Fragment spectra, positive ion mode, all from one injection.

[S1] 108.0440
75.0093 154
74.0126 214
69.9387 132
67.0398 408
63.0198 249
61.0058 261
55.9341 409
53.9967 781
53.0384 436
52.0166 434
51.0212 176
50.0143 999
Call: Ion formula C6H6NO+; adduct and structure open. (p = 0.96). It comes off at 26 s.
Fragment ions: 51.0212 C4H3+ (C2H3NO lost); 52.0166 C3H2N+ (C3H4O lost); 53.0384 C4H5+ (C2HNO lost); 53.9967 C2NO+ (C4H6 lost)

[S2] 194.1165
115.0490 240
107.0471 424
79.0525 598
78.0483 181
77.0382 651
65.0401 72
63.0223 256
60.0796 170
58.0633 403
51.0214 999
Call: Likely formula C11H15NO2 ([M+H]+, ion C11H16NO2+). (p = 0.81). It comes off at 17 s.
Fragment ions: 51.0214 C4H3+; 58.0633 C3H8N+; 60.0796 C3H10N+; 63.0223 C5H3+; 77.0382 C6H5+; 79.0525 C6H7+
Possible structures for C11H15NO2 [M+H]+ (probability): 0.12 3,4-Methylenedioxy-N-methylamphetamine (MDMA), CNC(C)Cc1ccc2c(c1)OCO2; 0.08 2-phenyl-2-(trimethylazaniumyl)acetate, C[N+](C)(C)C(C(=O)[O-])c1ccccc1; 0.03 1,3-Benzodioxolylbutanamine, CCC(N)Cc1ccc2c(c1)OCO2; 0.77 not listed

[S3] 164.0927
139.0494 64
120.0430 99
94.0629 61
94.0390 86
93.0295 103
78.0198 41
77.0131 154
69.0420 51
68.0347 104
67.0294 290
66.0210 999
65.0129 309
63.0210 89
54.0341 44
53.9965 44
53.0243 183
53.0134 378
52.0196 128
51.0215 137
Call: Ion formula C7H10N5+; adduct and structure open. (p = 0.99). It comes off at 38 s.
Fragment ions: 51.0215 C4H3+; 52.0196 C3H2N+; 53.0134 C2HN2+; 54.0341 C3H4N+; 65.0129 C3HN2+ (C4H9N3 lost); 67.0294 C3H3N2+ (C4H7N3 lost); 77.0131 C4HN2+ (C3H9N3 lost); 94.0390 C4H4N3+ (C3H6N2 lost)

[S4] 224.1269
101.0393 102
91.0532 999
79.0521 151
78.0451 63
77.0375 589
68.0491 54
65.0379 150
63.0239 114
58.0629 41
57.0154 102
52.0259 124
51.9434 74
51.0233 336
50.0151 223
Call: Ion formula C12H18NO3+; adduct and structure open. (p = 1.00). It comes off at 3 s.
Fragment ions: 51.0233 C4H3+; 63.0239 C5H3+; 65.0379 C5H5+; 68.0491 C4H6N+; 77.0375 C6H5+; 91.0532 C7H7+; 101.0393 C8H5+

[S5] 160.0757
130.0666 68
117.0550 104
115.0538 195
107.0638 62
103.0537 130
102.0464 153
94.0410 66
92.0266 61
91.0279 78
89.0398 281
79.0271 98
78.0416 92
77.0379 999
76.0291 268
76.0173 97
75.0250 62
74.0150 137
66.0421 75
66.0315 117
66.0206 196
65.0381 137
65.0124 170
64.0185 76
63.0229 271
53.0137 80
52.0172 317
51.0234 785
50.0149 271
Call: Ion formula probably C10H10NO+. (p = 0.63). It comes off at 31 s.
Fragment ions: 51.0234 C4H3+; 52.0172 C3H2N+; 63.0229 C5H3+ (C5H7NO lost); 64.0185 C4H2N+ (C6H8O lost); 65.0381 C5H5+ (C5H5NO lost); 77.0379 C6H5+ (C4H5NO lost); 89.0398 C7H5+ (C3H5NO lost); 103.0537 C8H7+ (C2H3NO lost); 115.0538 C9H7+ (CH3NO lost)

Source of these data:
Source: Antarctic bacteria
Instrument: Agilent QTOF
This injection: medium: M2
Study: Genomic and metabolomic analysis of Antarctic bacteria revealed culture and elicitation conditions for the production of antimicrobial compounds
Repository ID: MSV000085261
